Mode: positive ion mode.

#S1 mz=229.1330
<70.065, 2>;
<79.054, 1>;
<86.096, 5> C5H12N+ (C9H5NO lost);
<88.076, 2>;
<91.054, 1>;
<107.049, 36> C7H7O+ (C7H10N2 lost);
<108.054, 2>;
<109.076, 2>;
<122.084, 58> C7H10N2+•;
<123.092, 33> C7H11N2+ (C7H6O lost);
<124.096, 3>;
<131.002, 2>;
<135.025, 2>;
<135.092, 4> C8H11N2+ (C6H6O lost);
<149.012, 2>;
<184.101, 9> C12H12N2+•;
<185.102, 2>;
<186.092, 2>;
<198.186, 2>;
<209.061, 2>;
<211.086, 1>;
<211.124, 4> C14H15N2+ (H2O lost);
<212.108, 3> C14H14NO+ (NH3 lost);
<212.128, 2>;
<213.104, 2>;
<214.109, 2>;
<227.119, 1>;
<229.135, 100> C14H17N2O+ (precursor)
Result: Likely formula C14H16N2O ([M+H]+, ion C14H17N2O+). Confidence 0.95. Elutes at 13.0 min.

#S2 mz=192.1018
<70.065, 5> C4H8N+ (C7H6O2 lost);
<91.055, 4>;
<98.096, 2>;
<105.070, 3>;
<110.060, 14> C6H8NO+ (C5H6O lost);
<115.055, 6> C9H7+ (C2H7NO2 lost);
<117.070, 18> C9H9+ (C2H5NO2 lost);
<120.081, 5> C8H10N+ (C3H4O2 lost);
<146.097, 3>;
<153.103, 7>;
<164.071, 100> C9H10NO2+ (C2H4 lost);
<165.074, 10>;
<174.092, 2>;
<190.087, 3>;
<192.102, 47> C11H14NO2+ (precursor)
Result: The ion is C11H14NO2+. Confidence 1.00. Elutes at 13.5 min.

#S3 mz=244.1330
<70.065, 3> C4H8N+ (C11H10O2 lost);
<76.039, 1>;
<86.097, 2> C5H12N+ (C10H6O2 lost);
<98.060, 1>;
<120.081, 3> C8H10N+ (C7H8O2 lost);
<131.002, 2>;
<149.011, 2>;
<150.092, 34> C9H12NO+ (C6H6O lost);
<151.095, 3>;
<198.092, 1>;
<198.222, 2>;
<200.095, 2>;
<200.110, 1>;
<200.145, 1>;
<201.107, 1>;
<202.134, 2>;
<212.090, 1>;
<214.122, 1>;
<215.081, 1>;
<216.087, 1>;
<216.140, 1>;
<226.086, 1>;
<226.122, 2> C15H16NO+ (H2O lost);
<229.133, 1>;
<230.106, 3>;
<242.118, 6>;
<242.141, 1>;
<244.134, 100> C15H18NO2+ (precursor)
Result: The ion is C15H18NO2+. Confidence 0.95. Elutes at 13.6 min.

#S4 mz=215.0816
<70.065, 10>;
<72.081, 3>;
<84.960, 2>;
<86.097, 4>;
<91.054, 2>;
<97.065, 3>;
<98.060, 6>;
<105.034, 2>;
<105.070, 4> C8H9+ (C4H2N2O2 lost);
<125.060, 2>;
<131.001, 6>;
<146.060, 3>;
<170.061, 8> C11H8NO+ (CH3NO lost);
<187.087, 100> C11H11N2O+ (CO lost);
<188.090, 12>;
<198.055, 3>;
<215.082, 19> C12H11N2O2+ (precursor)
Result: Likely formula C12H10N2O2 ([M+H]+, ion C12H11N2O2+). Confidence 0.87. Elutes at 13.4 min.

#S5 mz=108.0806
<56.965, 5>;
<65.039, 3>;
<67.042, 9>;
<79.054, 2>;
<80.050, 93> C5H6N+ (C2H4 lost);
<81.053, 5>;
<81.070, 2>;
<82.066, 4> C5H8N+ (C2H2 lost);
<82.981, 5>;
<91.055, 2>;
<92.050, 2>;
<93.057, 8>;
<106.065, 3>;
<108.081, 100> C7H10N+ (precursor)
Result: The ion is C7H10N+. Possibly formed in the source. Confidence 1.00. Elutes at 14.3 min.

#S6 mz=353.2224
<134.097, 36> C9H12N+;
<135.100, 3>;
<184.100, 2>;
<185.108, 3>;
<197.107, 3>;
<208.100, 2>;
<209.108, 60> C14H13N2+ (C8H16O2 lost);
<210.112, 10>;
<223.123, 10> C15H15N2+ (C7H14O2 lost);
<224.131, 38> C15H16N2+•;
<225.103, 4>;
<225.135, 6>;
<226.146, 6>;
<237.139, 3>;
<239.118, 2>;
<239.155, 7> C16H19N2+ (C6H10O2 lost);
<249.139, 13> C17H17N2+ (C5H12O2 lost);
<250.143, 2>;
<251.119, 3>;
<252.125, 3>;
<267.150, 100> C17H19N2O+ (C5H10O lost);
<268.153, 19>;
<310.168, 3>
Result: The ion is C22H29N2O2+. Confidence 0.96. Elutes at 13.9 min.

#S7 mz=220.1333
<120.080, 3>;
<146.096, 3>;
<147.068, 5>;
<148.112, 2>;
<149.084, 8>;
<174.092, 5> C11H12NO+ (C2H6O lost);
<174.128, 12> C12H16N+ (CH2O2 lost);
<187.100, 3>;
<192.102, 100> C11H14NO2+ (C2H4 lost);
<193.106, 13>;
<202.123, 7> C13H16NO+ (H2O lost);
<220.134, 36> C13H18NO2+ (precursor)
Result: Likely formula C13H17NO2 ([M+H]+, ion C13H18NO2+). Confidence 0.93. Elutes at 14.3 min.

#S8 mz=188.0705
<56.965, 1>;
<98.975, 1>;
<115.055, 1> C9H7+ (C2H3NO2 lost);
<117.057, 1>;
<128.050, 4> C9H6N+ (C2H4O2 lost);
<129.058, 5> C9H7N+•;
<130.065, 2> C9H8N+ (C2H2O2 lost);
<131.002, 1>;
<132.082, 1>;
<142.065, 1> C10H8N+ (CH2O2 lost);
<143.073, 2>;
<144.081, 2> C10H10N+ (CO2 lost);
<145.053, 5> C9H7NO+•;
<146.059, 1>;
<149.012, 1>;
<156.045, 1> C10H6NO+ (CH4O lost);
<160.076, 22> C10H10NO+ (CO lost);
<161.079, 2>;
<170.060, 1> C11H8NO+ (H2O lost);
<186.223, 1>;
<188.071, 100> C11H10NO2+ (precursor)
Result: The ion is C11H10NO2+. Confidence 1.00. Elutes at 14.6 min.

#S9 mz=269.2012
<70.065, 3>;
<91.054, 2>;
<131.002, 23>;
<149.013, 15>;
<162.128, 15> C11H16N+ (C7H9N lost);
<177.007, 10>;
<177.151, 9>;
<183.091, 3>;
<184.099, 4>;
<211.123, 51> C14H15N2+ (C4H10 lost);
<212.127, 8>;
<221.164, 3>;
<226.147, 100> C15H18N2+•;
<226.217, 4>;
<227.150, 19>;
<269.202, 5> C18H25N2+ (precursor)
Result: Likely formula C18H24N2 ([M+H]+, ion C18H25N2+). Confidence 0.92. Elutes at 14.1 min.
Candidates for C18H24N2 [M+H]+, with the chance of each: 4-N-phenyl-1-N,4-N-di(propan-2-yl)benzene-1,4-diamine, CC(C)Nc1ccc(N(c2ccccc2)C(C)C)cc1 (11%); N-propan-2-yl-4-[4-(propan-2-ylamino)phenyl]aniline, CC(C)Nc1ccc(-c2ccc(NC(C)C)cc2)cc1 (3%); other (86%)

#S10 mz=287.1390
<136.076, 2>;
<226.123, 5> C15H16NO+ (CH3NO2 lost);
<244.121, 17> C14H16N2O2+•;
<245.129, 100> C14H17N2O2+ (C2H2O lost);
<246.132, 16>;
<287.140, 30> C16H19N2O3+ (precursor)
Result: Likely formula C16H18N2O3 ([M+H]+, ion C16H19N2O3+). Confidence 0.88. Elutes at 13.2 min.

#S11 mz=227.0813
<70.065, 4>;
<86.096, 2>;
<95.085, 2>;
<109.101, 2>;
<131.002, 1>;
<134.096, 2>;
<135.025, 2>;
<157.076, 5> C10H9N2+ (C3H2O2 lost);
<158.080, 1>;
<165.978, 8>;
<180.139, 1>;
<181.076, 27> C12H9N2+ (CH2O2 lost);
<182.060, 3> C12H8NO+ (CH3NO lost);
<182.080, 4>;
<183.091, 2> C12H11N2+ (CO2 lost);
<183.990, 1>;
<184.100, 10>;
<185.071, 8> C11H9N2O+ (C2H2O lost);
<185.104, 2>;
<191.061, 2> C13H7N2+ (2 H2O lost);
<194.118, 1>;
<199.088, 1>;
<209.071, 41> C13H9N2O+ (H2O lost);
<210.075, 7>;
<211.085, 1>;
<212.202, 5>;
<225.102, 2>;
<227.082, 100> C13H11N2O2+ (precursor)
Result: Likely formula C13H10N2O2 ([M+H]+, ion C13H11N2O2+). Confidence 0.98. Elutes at 13.7 min.
Candidates for C13H10N2O2 [M+H]+, with the chance of each: Sphecoline G, CC(=O)c1nc(O)cc2c1[nH]c1ccccc12 (13%); other (87%)

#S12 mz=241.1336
<70.065, 4> C4H8N+ (C11H9NO lost);
<81.070, 3>;
<95.086, 3>;
<98.975, 3>;
<110.060, 6> C6H8NO+ (C9H9N lost);
<123.042, 10>;
<131.002, 5>;
<136.076, 3>;
<156.081, 11> C11H10N+ (C4H7NO lost);
<158.098, 3>;
<167.073, 5>;
<170.098, 3>;
<180.082, 4>;
<181.088, 4>;
<182.097, 100> C13H12N+ (C2H5NO lost);
<183.100, 16>;
<196.113, 4>;
<197.108, 5> C13H13N2+ (C2H4O lost);
<198.115, 8>;
<199.123, 64> C13H15N2+ (C2H2O lost);
<200.127, 9>;
<211.087, 4> C13H11N2O+ (C2H6 lost);
<223.086, 6>;
<223.124, 10> C15H15N2+ (H2O lost);
<224.094, 7>;
<224.109, 3>;
<239.119, 10>;
<241.134, 18> C15H17N2O+ (precursor)
Result: Likely formula C15H16N2O ([M+H]+, ion C15H17N2O+). Confidence 0.96. Elutes at 13.0 min.

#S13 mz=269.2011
<183.092, 2>;
<211.123, 49> C14H15N2+ (C4H10 lost);
<212.127, 7>;
<226.147, 100> C15H18N2+•;
<227.150, 17>
Result: Likely formula C18H24N2 ([M+H]+, ion C18H25N2+). Confidence 0.99. Elutes at 12.8 min.
Candidates for C18H24N2 [M+H]+, with the chance of each: 4-N-phenyl-1-N,4-N-di(propan-2-yl)benzene-1,4-diamine, CC(C)Nc1ccc(N(c2ccccc2)C(C)C)cc1 (16%); N-propan-2-yl-4-[4-(propan-2-ylamino)phenyl]aniline, CC(C)Nc1ccc(-c2ccc(NC(C)C)cc2)cc1 (3%); other (81%)

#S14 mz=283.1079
<81.070, 7> C6H9+;
<95.086, 6>;
<100.076, 6>;
<128.071, 19> C6H10NO2+ (C10H5NO lost);
<131.002, 5>;
<185.072, 13> C11H9N2O+ (C5H6O2 lost);
<194.191, 5>;
<195.092, 5> C13H11N2+ (C3H4O3 lost);
<196.098, 5>;
<206.084, 10>;
<207.092, 4> C14H11N2+ (C2H4O3 lost);
<211.087, 20> C13H11N2O+ (C3H4O2 lost);
<211.218, 7>;
<213.066, 7> C12H9N2O2+ (C4H6O lost);
<219.093, 5> C15H11N2+ (CH2O2 + H2O lost);
<222.080, 48> C14H10N2O+•;
<223.086, 30> C14H11N2O+ (C2H4O2 lost);
<224.093, 8>;
<235.087, 7> C15H11N2O+ (CH4O2 lost);
<236.092, 5>;
<237.102, 16> C15H13N2O+ (CH2O2 lost);
<237.128, 29>;
<238.131, 6>;
<240.163, 6>;
<247.087, 19> C16H11N2O+ (2 H2O lost);
<265.098, 100> C16H13N2O2+ (H2O lost);
<266.102, 19>;
<283.108, 41> C16H15N2O3+ (precursor)
Result: Likely formula C16H14N2O3 ([M+H]+, ion C16H15N2O3+). Class: Harmala alkaloids. Confidence 0.93. Elutes at 14.1 min.
Candidates, with the chance of each: 3,4,5-trihydroxy-1-(9H-pyrido[3,4-b]indol-1-yl)pentan-1-one, O=C(CC(O)C(O)CO)c1nccc2c1[nH]c1ccccc12 as [M+H-H2O]+ (5%); O=C(CO)CCC(=O)c1nccc2c1[nH]c1ccccc12 as [M+H]+ (in silico) (4%); OC12COC(Cc3nccc4c3[nH]c3ccccc34)C1O2 as [M+H]+ (4%); other (87%)

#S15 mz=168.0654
<56.965, 8>;
<67.054, 10> C5H7+ (C3H3NO3 lost);
<70.065, 9> C4H8N+ (C4H2O3 lost);
<77.039, 6> C6H5+ (C2H5NO3 lost);
<79.054, 7> C6H7+ (C2H3NO3 lost);
<80.050, 5> C5H6N+ (C3H4O3 lost);
<81.033, 37> C5H5O+ (C3H5NO2 lost);
<84.960, 58>;
<85.029, 3>;
<93.058, 29> C6H7N+•;
<94.066, 26> C6H8N+ (C2H2O3 lost);
<95.069, 3>;
<98.060, 3>;
<98.976, 5>;
<105.044, 4>;
<106.065, 6> C7H8N+ (CH2O3 lost);
<119.002, 4>;
<120.081, 6>;
<122.060, 82> C7H8NO+ (CH2O2 lost);
<123.063, 6>;
<126.055, 82> C6H8NO2+ (C2H2O lost);
<127.058, 7>;
<142.050, 4>;
<150.055, 100> C8H8NO2+ (H2O lost);
<151.059, 7>;
<157.088, 4>;
<166.088, 3>;
<168.066, 50> C8H10NO3+ (precursor)
Result: Likely formula C8H9NO3 ([M+H]+, ion C8H10NO3+). Confidence 0.93. Elutes at 13.1 min.
Candidates for C8H9NO3 [M+H]+, with the chance of each: 2-acetyl-3-hydroxy-1-methylpyridin-4-one, CC(=O)c1c(O)c(=O)ccn1C (6%); Pyridoxal, Cc1ncc(CO)c(C=O)c1O (5%); other (89%)

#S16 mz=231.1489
<72.081, 5> C4H10N+ (C10H9NO lost);
<81.070, 2>;
<86.097, 2>;
<91.054, 2>;
<121.065, 3>;
<131.002, 3>;
<134.096, 2>;
<135.092, 4>;
<188.095, 5>;
<201.103, 4>;
<203.118, 100> C12H15N2O+ (C2H4 lost);
<204.122, 10>;
<215.119, 40> C13H15N2O+ (CH4 lost);
<216.090, 15>;
<216.123, 10>;
<229.138, 11>;
<231.149, 35> C14H19N2O+ (precursor)
Result: Likely formula C14H18N2O ([M+H]+, ion C14H19N2O+). Confidence 0.83. Elutes at 13.4 min.

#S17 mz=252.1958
<60.045, 100>;
<70.065, 32>;
<81.070, 45> C6H9+ (C9H17NO2 lost);
<83.050, 47> C5H7O+ (C10H19NO lost);
<86.097, 36>;
<89.060, 27>;
<93.070, 82> C7H9+ (C8H17NO2 lost);
<95.086, 72> C7H11+ (C8H15NO2 lost);
<97.065, 47> C6H9O+ (C9H17NO lost);
<110.060, 45>;
<131.002, 32>;
<133.101, 39> C10H13+ (C5H13NO2 lost);
<144.048, 46>;
<146.097, 27>;
<149.012, 38>;
<161.030, 45>;
<162.055, 31>;
<175.149, 45> C13H19+ (C2H7NO2 lost);
<182.082, 89>;
<192.102, 25>;
<194.082, 35>;
<206.117, 34>;
<207.113, 26>;
<208.112, 31>;
<211.144, 42>;
<212.131, 61>;
<250.191, 37>;
<252.195, 35> C15H26NO2+ (precursor)
Result: The ion is C15H26NO2+. Confidence 0.94. Elutes at 14.0 min.

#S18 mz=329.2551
<70.065, 44> C4H8N+;
<71.086, 15> C5H11+;
<85.101, 18> C6H13+;
<95.085, 11> C7H11+;
<110.061, 9> C6H8NO+;
<112.087, 17> C5H10N3+;
<115.087, 14> C5H11N2O+;
<116.071, 25> C5H10NO2+;
<131.001, 9>;
<142.123, 17> C8H16NO+ (C8H17N3O2 lost);
<154.087, 21> C8H12NO2+ (C8H21N3O lost);
<158.092, 42> C6H12N3O2+ (C10H21NO lost);
<175.120, 33> C6H15N4O2+ (C10H18O lost);
<197.107, 12>;
<198.186, 9> C12H24NO+ (C4H9N3O2 lost);
<213.101, 9>;
<226.216, 13> C14H28NO+ (C2H5N3O2 lost);
<233.129, 23>;
<241.098, 41>;
<242.100, 9>;
<258.135, 19>;
<259.145, 33>;
<269.223, 14> C15H29N2O2+ (CH4N2O lost);
<270.207, 66> C15H28NO3+ (CH5N3 lost);
<271.210, 12>;
<284.153, 12>;
<312.229, 37> C16H30N3O3+ (NH3 lost);
<329.256, 100> C16H33N4O3+ (precursor)
Result: Likely formula C16H32N4O3 ([M+H]+, ion C16H33N4O3+). Class: Carboxylic acids and derivatives. Confidence 0.94. Elutes at 12.9 min.
Candidates for C16H32N4O3 [M+H]+, with the chance of each: C10:0 N-Acyl Arginine, CCCCCCCCCC(=O)NC(CCCNC(=N)N)C(=O)O (in silico) (19%); other (81%)

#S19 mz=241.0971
<150.092, 2>;
<167.061, 7> C11H7N2+ (C3H6O2 lost);
<185.071, 19> C11H9N2O+ (C3H4O lost);
<186.075, 2>;
<193.076, 9> C13H9N2+ (CH4O2 lost);
<197.120, 7>;
<198.222, 8>;
<206.084, 3>;
<211.087, 100> C13H11N2O+ (CH2O lost);
<212.090, 15>;
<213.066, 3>;
<223.087, 62> C14H11N2O+ (H2O lost);
<224.090, 10>;
<241.098, 12> C14H13N2O2+ (precursor)
Result: Likely formula C14H12N2O2 ([M+H]+, ion C14H13N2O2+). Confidence 0.96. Elutes at 13.8 min.
Candidates for C14H12N2O2 [M+H]+, with the chance of each: 3-hydroxy-1-(9H-pyrido[3,4-b]indol-1-yl)propan-1-one, O=C(CCO)c1nccc2c1[nH]c1ccccc12 (in silico) (19%); other (81%)

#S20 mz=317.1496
<110.060, 7> C6H8NO+;
<126.091, 5> C7H12NO+ (C10H9NO3 lost);
<213.139, 5> C14H17N2+ (C3H4O4 lost);
<257.129, 100> C15H17N2O2+ (C2H4O2 lost);
<258.133, 19>;
<259.135, 2>;
<271.145, 7> C16H19N2O2+ (CH2O2 lost);
<277.132, 2>
Result: Likely formula C17H20N2O4 ([M+H]+, ion C17H21N2O4+). Confidence 0.71. Elutes at 13.8 min.

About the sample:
MS platform: maXis
Study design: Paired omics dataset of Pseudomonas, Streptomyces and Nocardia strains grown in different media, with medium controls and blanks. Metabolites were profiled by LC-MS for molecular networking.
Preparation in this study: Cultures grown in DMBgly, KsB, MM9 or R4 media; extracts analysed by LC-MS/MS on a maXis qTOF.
Run type: medium control
Medium: R4
Study: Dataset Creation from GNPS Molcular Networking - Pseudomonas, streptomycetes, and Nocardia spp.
